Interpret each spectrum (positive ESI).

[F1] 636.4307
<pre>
	70.0650 / 16 = C4H8N+
	100.1118 / 100 = C6H14N+
	166.1223 / 13 = C10H16NO+
	169.0970 / 10 = C8H13N2O2+
	184.1328 / 15 = C10H18NO2+
	186.1121 / 20 = C9H16NO3+
	194.1172 / 74 = C11H16NO2+
	212.1276 / 36 = C11H18NO3+
	255.1697 / 29 = C13H23N2O3+
	283.1646 / 34 = C14H23N2O4+
	368.2532 / 74 = C19H34N3O4+
	396.2482 / 38 = C20H34N3O5+
	481.3372 / 30 = C25H45N4O5+
	495.3526 / 12 = C26H47N4O5+
	509.3319 / 11 = C26H45N4O6+
	523.3483 / 11 = C27H47N4O6+
	608.4370 / 29 = C32H58N5O6+ loss of CO
	636.4308 / 50 = C33H58N5O7+ precursor
</pre>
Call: Likely formula C33H57N5O7 ([M+H]+, ion C33H58N5O7+). Confidence 1.00. Retention time: 368 s.

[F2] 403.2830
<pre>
	81.0697 / 24 = C6H9+
	93.0697 / 18 = C7H9+
	95.0853 / 32 = C7H11+
	107.0853 / 24 = C8H11+
	109.1009 / 22 = C8H13+
	119.0852 / 13 = C9H11+
	121.1009 / 19
	123.0801 / 14 = C8H11O+
	133.1009 / 21 = C10H13+
	135.1165 / 34 = C10H15+
	147.1165 / 14 = C11H15+
	151.1113 / 12 = C10H15O+
	159.1164 / 15 = C12H15+
	161.1321 / 16 = C12H17+
	339.2673 / 14 = C24H35O+ loss of CH2O2 + H2O
	357.2776 / 17 = C24H37O2+ loss of CH2O2
	385.2728 / 17 = C25H37O3+ loss of H2O
	403.2831 / 100 = C25H39O4+ precursor
</pre>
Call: Level 3: related to the [M+H-H2O]+ ion of Asiatic Acid, CC1CCC2(C(=O)O)CCC3(C)C(=CCC4C5(C)CC(O)C(O)C(C)(CO)C5CCC43C)C2C1C, with -C5H8 (-68.0626 Da). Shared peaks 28, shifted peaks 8. That gives C25H39O4+. The scaffold is a hypothesis. Retention time: 374 s.

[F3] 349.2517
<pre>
	81.0697 / 3 = C6H9+
	93.0697 / 3 = C7H9+
	95.0853 / 6 = C7H11+
	107.0853 / 4 = C8H11+
	109.1009 / 3 = C8H13+
	119.0852 / 3 = C9H11+
	121.1009 / 3
	135.1165 / 4 = C10H15+
	157.1008 / 3 = C12H13+
	163.1476 / 3 = C12H19+
	171.1164 / 3 = C13H15+
	185.1320 / 9 = C14H17+
	189.1633 / 3 = C14H21+
	213.1268 / 16 = C15H17O+
	253.1581 / 3 = C18H21O+ loss of C7H12
	255.1736 / 3 = C18H23O+ loss of C7H10
	321.2563 / 13 = C24H33+ loss of CO
	349.2514 / 100 = C25H33O+ precursor
</pre>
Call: Ion formula C25H33O+; adduct and structure open. Confidence 0.93. Retention time: 376 s.

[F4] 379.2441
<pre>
	69.0698 / 1 = C5H9+
	80.0493 / 1
	81.0697 / 1 = C6H9+
	91.0540 / 1 = C7H7+
	95.0853 / 1 = C7H11+
	107.0854 / 1 = C8H11+
	109.1011 / 1 = C8H13+
	123.1164 / 1 = C9H15+
	132.0804 / 2
	319.2233 / 10 = C18H32NaO3+ loss of C2H4O2
	320.2270 / 1
	323.1151 / 1
	379.2442 / 100 = C20H36NaO5+ precursor
</pre>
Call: Likely formula C20H36O5 ([M+Na]+, ion C20H36NaO5+). Confidence 0.97. Retention time: 378 s.

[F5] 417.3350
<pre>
	81.0697 / 59 = C6H9+
	95.0853 / 19 = C7H11+
	99.0802 / 68 = C6H11O+
	107.0852 / 15 = C8H11+
	109.1010 / 22 = C8H13+
	121.1009 / 15
	133.1009 / 32 = C10H13+
	145.1008 / 18 = C11H13+
	147.1164 / 19 = C11H15+
	157.1008 / 21 = C12H13+
	159.1164 / 28 = C12H15+
	253.1944 / 33
	255.2101 / 28 = C19H27+
	271.2050 / 64 = C19H27O+
	283.2411 / 15 = C21H31+
	381.3140 / 24 = C27H41O+ loss of 2 H2O
	399.3244 / 100 = C27H43O2+ loss of H2O
	417.3360 / 32 = C27H45O3+ precursor
</pre>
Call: Ion formula C27H45O3+; adduct and structure open. Confidence 1.00. Retention time: 387 s.

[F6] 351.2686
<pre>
	67.0542 / 8 = C5H7+
	81.0697 / 11 = C6H9+
	93.0697 / 11 = C7H9+
	95.0489 / 10 = C6H7O+
	95.0853 / 16 = C7H11+
	107.0853 / 14 = C8H11+
	109.1009 / 9 = C8H13+
	119.0852 / 8 = C9H11+
	121.1009 / 9
	135.1165 / 16 = C10H15+
	149.1321 / 10 = C11H17+
	157.1007 / 13 = C12H13+
	163.1476 / 8 = C12H19+
	197.1320 / 15 = C15H17+
	215.1426 / 30 = C15H19O+
	277.2168 / 8
	333.2567 / 18 = C25H33+ loss of H2O
	351.2673 / 100 = C25H35O+ precursor
</pre>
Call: Ion formula probably C25H35O+. Confidence 0.80. Retention time: 387 s.

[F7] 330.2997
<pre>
	57.0701 / 6 = C4H9+
	60.0445 / 6 = C2H6NO+
	67.0542 / 4 = C5H7+
	69.0698 / 4 = C5H9+
	71.0855 / 7 = C5H11+
	74.0599 / 100 = C3H8NO+
	81.0697 / 7 = C6H9+
	83.0853 / 5 = C6H11+
	85.1009 / 3
	95.0853 / 10 = C7H11+
	107.0488 / 4 = C7H7O+
	109.1010 / 7 = C8H13+
	123.1163 / 4
	135.0801 / 9 = C9H11O+
	135.1169 / 3
	282.2789 / 3
	313.2728 / 5 = C19H37O3+ loss of NH3
	330.3029 / 11 = C19H40NO3+ precursor
</pre>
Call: Ion formula C19H40NO3+; adduct and structure open. Confidence 1.00. Retention time: 387 s.

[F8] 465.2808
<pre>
	363.2494 / 6 = C20H36NaO4+
	364.2522 / 1
	403.2806 / 21 = C23H40NaO4+ loss of CH2O3
	404.2837 / 3
	421.2912 / 1 = C23H42NaO5+ loss of CO2
	447.2702 / 4 = C24H40NaO6+ loss of H2O
	448.2757 / 1
	465.2809 / 100 = C24H42NaO7+ precursor
</pre>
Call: Likely formula C24H42O7 ([M+Na]+, ion C24H42NaO7+). Confidence 0.99. Retention time: 388 s.

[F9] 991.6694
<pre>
	86.0962 / 12 = C5H12N+
	104.1067 / 74 = C5H14NO+
	124.9995 / 4
	184.0729 / 100 = C5H15NO4P+
	185.0766 / 2
	313.2728 / 3
	478.3277 / 9 = C24H49NO6P+
	496.3382 / 50 = C24H51NO7P+
	497.3417 / 6
	991.6661 / 4 = C48H101N2O14P2+ precursor
</pre>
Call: Ion formula C48H101N2O14P2+; adduct and structure open. Likely class: Glycerophospholipids. Confidence 0.98. Retention time: 388 s.

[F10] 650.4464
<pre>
	100.1118 / 100 = C6H14N+
	128.1066 / 32 = C7H14NO+
	156.1015 / 65 = C8H14NO2+
	194.1171 / 97 = C11H16NO2+
	199.1436 / 31 = C10H19N2O2+
	212.1276 / 12 = C11H18NO3+
	217.1540 / 13 = C10H21N2O3+
	224.1639 / 19 = C13H22NO2+
	255.1698 / 20 = C13H23N2O3+
	255.2061 / 11 = C14H27N2O2+
	283.1643 / 20 = C14H23N2O4+
	313.2114 / 12 = C16H29N2O4+
	368.2531 / 34 = C19H34N3O4+
	382.2685 / 13 = C20H36N3O4+
	495.3525 / 69 = C26H47N4O5+
	496.3558 / 13
	523.3475 / 66 = C27H47N4O6+
	650.4467 / 44 = C34H60N5O7+ precursor
</pre>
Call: Likely formula C34H59N5O7 ([M+H]+, ion C34H60N5O7+). Confidence 1.00. Retention time: 389 s.

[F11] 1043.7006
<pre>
	86.0962 / 11 = C5H12N+
	104.1067 / 59 = C5H14NO+
	124.9994 / 4
	184.0728 / 100 = C5H15NO4P+
	185.0764 / 2
	504.3434 / 8 = C26H51NO6P+
	522.3538 / 41
	523.3570 / 5
	1043.7032 / 3 = C52H105N2O14P2+ precursor
</pre>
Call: Ion formula C52H105N2O14P2+; adduct and structure open. Confidence 0.99. Retention time: 397 s.

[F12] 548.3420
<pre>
	67.0542 / 40 = C5H7+
	69.0698 / 31 = C5H9+
	81.0697 / 75 = C6H9+
	83.0854 / 25 = C6H11+
	85.0282 / 52 = C4H5O2+
	93.0545 / 27 = C3H9O3+
	95.0853 / 72 = C7H11+
	104.1067 / 48
	109.1009 / 41 = C8H13+
	113.0230 / 31 = C5H5O3+
	121.1010 / 29
	123.1164 / 28 = C9H15+
	131.0336 / 26 = C5H7O4+
	141.0179 / 100 = C6H5O4+
	245.2258 / 49 = C18H29+
	263.2364 / 83 = C18H31O+
	337.2724 / 36 = C21H37O3+
	403.2473 / 25 = C24H35O5+
</pre>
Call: Ion formula C27H50NO10+; adduct and structure open. Likely class: Fatty Acyls. Confidence 0.99. Retention time: 398 s.

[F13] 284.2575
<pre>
	55.0544 / 4
	57.0700 / 4 = C4H9+
	62.0601 / 100 = C2H8NO+
	67.0542 / 5 = C5H7+
	69.0698 / 7 = C5H9+
	81.0697 / 8 = C6H9+
	83.0852 / 8 = C6H11+
	93.0696 / 4 = C7H9+
	95.0853 / 8 = C7H11+
	97.0645 / 4 = C6H9O+
	97.1010 / 4 = C7H13+
	107.0851 / 5 = C8H11+
	109.1008 / 6 = C8H13+
	121.1007 / 9
	135.1163 / 7 = C10H15+
	266.2465 / 5 = C17H32NO+ loss of H2O
	267.2313 / 5 = C17H31O2+ loss of NH3
	284.2584 / 51 = C17H34NO2+ precursor
</pre>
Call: Lipid: NAE 15:1 (C17H33NO2, [M+H]+). The chain is known only by its carbons and double bonds. Retention time: 401 s.

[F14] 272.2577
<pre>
	57.0700 / 7 = C4H9+
	62.0601 / 100 = C2H8NO+
	71.0854 / 6 = C5H11+
	81.0697 / 3
	85.1009 / 4
	95.0853 / 4 = C7H11+
	109.1009 / 3
	253.1943 / 2
	254.1977 / 5
	254.2466 / 4
	255.2309 / 12 = C16H31O2+ loss of NH3
	272.2575 / 19 = C16H34NO2+ precursor
</pre>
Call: N-acylethanolamine; NAE 14:0; C16H33NO2; [M+H]+. Retention time: 401 s.

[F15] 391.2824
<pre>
	57.0700 / 11 = C4H9+
	67.0542 / 10 = C5H7+
	71.0854 / 16 = C5H11+
	81.0333 / 38 = C5H5O+
	81.0697 / 16 = C6H9+
	91.0539 / 15 = C7H7+
	93.0696 / 6 = C7H9+
	95.0489 / 16 = C6H7O+
	95.0853 / 16 = C7H11+
	109.1009 / 9 = C8H13+
	121.1007 / 7
	123.1165 / 5 = C9H15+
	135.1164 / 7 = C10H15+
	149.0229 / 100 = C8H5O3+
	155.0699 / 6 = C8H11O3+
	167.0334 / 13 = C8H7O4+
	235.2048 / 7 = C16H27O+
	373.2727 / 6 = C24H37O3+ loss of H2O
</pre>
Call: Ion formula probably C24H39O4+. Confidence 0.89. Retention time: 403 s.

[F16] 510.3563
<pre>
	57.0700 / 2
	69.0698 / 11 = C5H9+
	81.0697 / 3
	83.0853 / 4
	95.0853 / 3
	104.1067 / 5 = C5H14NO+
	134.0445 / 2
	149.1320 / 3
	157.1008 / 21 = C12H13+
	159.1164 / 23 = C12H15+
	171.1163 / 7 = C13H15+
	184.0729 / 7
	197.1319 / 2
	200.1640 / 3
	253.1944 / 3
	339.2882 / 8 = C21H39O3+
	377.3189 / 100 = C28H41+
	378.3223 / 16
</pre>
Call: Ion formula probably C32H48NO4+. Confidence 0.88. Retention time: 405 s.

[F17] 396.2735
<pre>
	67.0542 / 7 = C5H7+
	69.0698 / 10 = C5H9+
	74.0235 / 11 = C2H4NO2+
	81.0697 / 18 = C6H9+
	88.0391 / 38 = C3H6NO2+
	95.0853 / 15 = C7H11+
	99.0802 / 6 = C6H11O+
	107.0853 / 6 = C8H11+
	109.1009 / 10 = C8H13+
	116.0340 / 18 = C4H6NO3+
	119.0854 / 6 = C9H11+
	121.1009 / 6
	125.0959 / 8 = C8H13O+
	134.0445 / 100 = C4H8NO4+
	147.1165 / 7 = C11H15+
	251.1787 / 10 = C19H23+
	253.1946 / 7 = C19H25+
	269.1896 / 7 = C19H25O+
</pre>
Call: Likely formula C22H37NO5 ([M+H]+, ion C22H38NO5+). Likely class: Carboxylic acids and derivatives. Confidence 0.97. Retention time: 415 s.

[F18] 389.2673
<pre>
	67.0542 / 28 = C5H7+
	69.0698 / 12 = C5H9+
	81.0697 / 53 = C6H9+
	93.0696 / 16 = C7H9+
	95.0853 / 61 = C7H11+
	107.0852 / 16 = C8H11+
	109.0645 / 17 = C7H9O+
	109.1009 / 34 = C8H13+
	119.0852 / 11 = C9H11+
	121.1008 / 18
	123.1164 / 15 = C9H15+
	135.0437 / 42 = C8H7O2+
	135.1166 / 18 = C10H15+
	153.0542 / 100 = C8H9O3+
	235.2047 / 12 = C16H27O+
	329.2464 / 16 = C22H33O2+ loss of C2H4O2
	371.2558 / 12 = C24H35O3+ loss of H2O
	389.2713 / 15 = C24H37O4+ precursor
</pre>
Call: Ion formula C24H37O4+; adduct and structure open. Confidence 0.98. Retention time: 425 s.

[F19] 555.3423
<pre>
	59.0493 / 1 = C3H7O+
	197.0572 / 1
	213.0665 / 1
	241.0604 / 1
	267.1310 / 1 = C11H20N2NaO4+
	269.0562 / 1
	283.1071 / 1
	301.1184 / 8
	325.1174 / 1 = C13H22N2NaO4S+
	343.1286 / 11 = C13H24N2NaO5S+
	344.1310 / 1
	425.2794 / 5 = C21H42N2NaO3S+
	426.2855 / 1
	453.2755 / 1
	481.2698 / 1 = C23H42N2NaO5S+ loss of C4H10O
	537.3317 / 2 = C27H50N2NaO5S+ loss of H2O
	555.3419 / 100 = C27H52N2NaO6S+ precursor
</pre>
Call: Likely formula C27H52N2O6S ([M+Na]+, ion C27H52N2NaO6S+). Confidence 0.98. Retention time: 426 s.
Structure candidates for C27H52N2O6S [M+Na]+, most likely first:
CCCCCCCCCCCCCC(O)CC(=O)SCCNC(=O)CCNC(=O)C(O)C(C)(C)CO (in silico) (9%)
CC(C)CCCCCCCCCCC(O)CC(=O)SCCNC(=O)CCNC(=O)C(O)C(C)(C)CO (in silico) (3%)
not listed (88%)

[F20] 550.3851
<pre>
	60.0809 / 5 = C3H10N+
	86.0962 / 16 = C5H12N+
	104.1067 / 70 = C5H14NO+
	124.9995 / 5 = C2H6O4P+
	135.0801 / 6 = C9H11O+
	184.0729 / 100 = C5H15NO4P+
	184.1690 / 2
	185.0765 / 3
	265.1793 / 6 = C16H25O3+
	532.3754 / 4 = C28H55NO6P+ loss of H2O
	550.3822 / 12 = C28H57NO7P+ precursor
</pre>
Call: Fragments are those of a lysophosphatidylcholine. Mass fits LPC 20:1, C28H56NO7P, as [M+H]+. Double-bond position and branching are not determined. Retention time: 434 s.

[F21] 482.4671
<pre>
	57.0700 / 2
	71.0855 / 3
	72.0807 / 3
	89.0595 / 2
	99.0802 / 3
	156.1379 / 100 = C9H18NO+
	157.1413 / 5
	170.1536 / 9 = C10H20NO+
	194.1173 / 2
	227.2107 / 2
	310.3097 / 10 = C20H40NO+
	464.4562 / 3
	465.4391 / 3
	482.4666 / 81 = C29H60N3O2+ precursor
</pre>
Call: Ion formula probably C29H60N3O2+. Confidence 0.52. Retention time: 435 s.

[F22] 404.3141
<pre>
	67.0542 / 17 = C5H7+
	81.0445 / 29
	81.0697 / 40 = C6H9+
	93.0696 / 15 = C7H9+
	95.0853 / 40 = C7H11+
	107.0853 / 24 = C8H11+
	109.1009 / 27 = C8H13+
	119.0852 / 15 = C9H11+
	121.1008 / 24
	122.0709 / 30
	123.0437 / 43 = C7H7O2+
	123.1164 / 16 = C9H15+
	135.1164 / 23 = C10H15+
	159.1164 / 15 = C12H15+
	169.0490 / 85
	306.2781 / 100 = C20H36NO+ loss of C5H6O2
	307.2814 / 16
	369.2776 / 39 = C25H37O2+ loss of H2O + NH3
</pre>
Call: Ion formula C25H42NO3+; adduct and structure open. Confidence 1.00. Retention time: 438 s.

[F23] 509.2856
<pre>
	69.0698 / 2
	81.0697 / 3
	95.0852 / 3
	156.1380 / 9
	449.2647 / 100 = C27H38NaO4+ loss of C2H4O2
	450.2680 / 18
	490.2921 / 4
	509.2854 / 12 = C29H42NaO6+ precursor
</pre>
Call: Likely formula C29H42O6 ([M+Na]+, ion C29H42NaO6+). Confidence 0.97. Retention time: 442 s.

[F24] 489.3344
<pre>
	72.0443 / 14 = C3H6NO+
	78.0370 / 10 = C2H8NS+
	95.0853 / 9 = C7H11+
	102.0370 / 16 = C4H8NS+
	114.0370 / 9 = C5H8NS+
	131.0634 / 16 = C5H11N2S+
	132.0475 / 20 = C5H10NOS+
	149.0739 / 91 = C5H13N2OS+
	159.0583 / 7 = C6H11N2OS+
	211.2051 / 22 = C14H27O+
	240.2316 / 9 = C15H30NO+
	261.1261 / 16
	282.2420 / 80 = C17H32NO2+
	283.2453 / 8
	359.2715 / 100 = C19H39N2O2S+
	360.2748 / 13
	471.3237 / 53 = C25H47N2O4S+ loss of H2O
	472.3266 / 8
</pre>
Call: Likely formula C25H48N2O5S ([M+H]+, ion C25H49N2O5S+). Confidence 0.99. Retention time: 445 s.
Structure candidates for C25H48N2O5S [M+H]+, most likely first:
CCCCCCCCCCCCCC(=O)SCCNC(=O)CCNC(=O)C(O)C(C)(C)CO (in silico) (12%)
not listed (88%)

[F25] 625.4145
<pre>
	58.0653 / 38 = C3H8N+
	86.0598 / 6 = C4H8NO+
	100.1118 / 22 = C6H14N+
	114.0547 / 25 = C5H8NO2+
	157.0970 / 10 = C7H13N2O2+
	182.1172 / 12 = C10H16NO2+
	204.1226 / 11 = C9H18NO4+
	213.1592 / 7 = C11H21N2O2+
	223.1799 / 7 = C13H23N2O+
	226.1795 / 7 = C13H24NO2+
	289.1751 / 48 = C13H25N2O5+
	337.2476 / 100 = C19H33N2O3+
	338.2508 / 11
	385.2685 / 27 = C20H37N2O5+
	470.3211 / 43 = C24H44N3O6+
	471.3243 / 6
	498.3160 / 29 = C25H44N3O7+
	625.4159 / 15 = C32H57N4O8+ precursor
</pre>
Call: Likely formula C32H56N4O8 ([M+H]+, ion C32H57N4O8+). Confidence 0.93. Retention time: 446 s.

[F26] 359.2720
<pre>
	57.0700 / 12 = C4H9+
	71.0854 / 12 = C5H11+
	72.0443 / 20 = C3H6NO+
	78.0371 / 15 = C2H8NS+
	81.0697 / 7 = C6H9+
	85.1010 / 8 = C6H13+
	95.0853 / 12 = C7H11+
	102.0370 / 23 = C4H8NS+
	109.1010 / 8 = C8H13+
	114.0370 / 10 = C5H8NS+
	131.0635 / 21 = C5H11N2S+
	132.0474 / 23 = C5H10NOS+
	149.0740 / 100 = C5H13N2OS+
	211.2051 / 25 = C14H27O+
	240.2314 / 11 = C15H30NO+
	282.2420 / 85 = C17H32NO2+ loss of C2H7NS
	283.2452 / 9
	359.2715 / 41 = C19H39N2O2S+ precursor
</pre>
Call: Likely formula C19H38N2O2S ([M+H]+, ion C19H39N2O2S+). Confidence 0.91. Retention time: 446 s.
Structure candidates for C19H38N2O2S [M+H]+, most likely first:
CCCCCCCCCCCCCC(=O)NCCC(=O)NCCS (in silico) (20%)
not listed (80%)

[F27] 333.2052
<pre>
	79.0541 / 13 = C6H7+
	81.0697 / 20 = C6H9+
	93.0697 / 28 = C7H9+
	105.0696 / 9 = C8H9+
	107.0489 / 10 = C7H7O+
	107.0853 / 19 = C8H11+
	121.1009 / 36
	131.0852 / 36 = C10H11+
	149.0957 / 100 = C10H13O+
	152.0338 / 9
	163.1476 / 20 = C12H19+
	167.1062 / 39 = C10H15O2+
	170.0443 / 7
	188.0549 / 18
	270.0416 / 6
	288.0519 / 7
	293.0574 / 9
	304.1898 / 12
</pre>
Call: Ion formula C20H29O4+; adduct and structure open. Confidence 1.00. Retention time: 446 s.

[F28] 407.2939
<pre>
	69.0698 / 38 = C5H9+
	71.0854 / 38 = C5H11+
	81.0697 / 17 = C6H9+
	83.0853 / 22 = C6H11+
	95.0853 / 34 = C7H11+
	107.0853 / 19 = C8H11+
	109.1010 / 14 = C8H13+
	154.0494 / 25
	173.0957 / 32 = C12H13O+
	210.1124 / 17
	211.1113 / 34 = C15H15O+
	225.1272 / 13 = C16H17O+
	237.1269 / 35 = C17H17O+
	263.1422 / 16 = C19H19O+
	265.1579 / 24 = C19H21O+
	335.1653 / 26
	389.2824 / 21 = C28H37O+ loss of H2O
	407.2932 / 100 = C28H39O2+ precursor
</pre>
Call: Ion formula probably C28H39O2+. This ion alone may not settle the call. Confidence 0.88. Retention time: 451 s.

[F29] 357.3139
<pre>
	81.0697 / 65 = C6H9+
	93.0697 / 21 = C7H9+
	95.0853 / 80 = C7H11+
	107.0853 / 35 = C8H11+
	109.1009 / 58 = C8H13+
	121.1009 / 36
	123.1165 / 41 = C9H15+
	133.1009 / 21 = C10H13+
	135.1165 / 41 = C10H15+
	147.1164 / 21 = C11H15+
	149.1321 / 43 = C11H17+
	161.1322 / 21 = C12H17+
	163.1476 / 30 = C12H19+
	189.1633 / 28 = C14H21+
	203.1789 / 22 = C15H23+
	217.1945 / 20 = C16H25+
	339.3038 / 22 = C25H39+ loss of H2O
	357.3141 / 100 = C25H41O+ precursor
</pre>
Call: Ion formula C25H41O+; adduct and structure open. Confidence 0.99. Retention time: 459 s.

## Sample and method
Species: Alternaria
Instrument: Q Exactive
Method: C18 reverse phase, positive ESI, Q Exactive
Material: fungal culture extract
Extract: ethyl acetate
Time: 3 weeks
Dataset: Chemical and Genetic Fungal Diversity
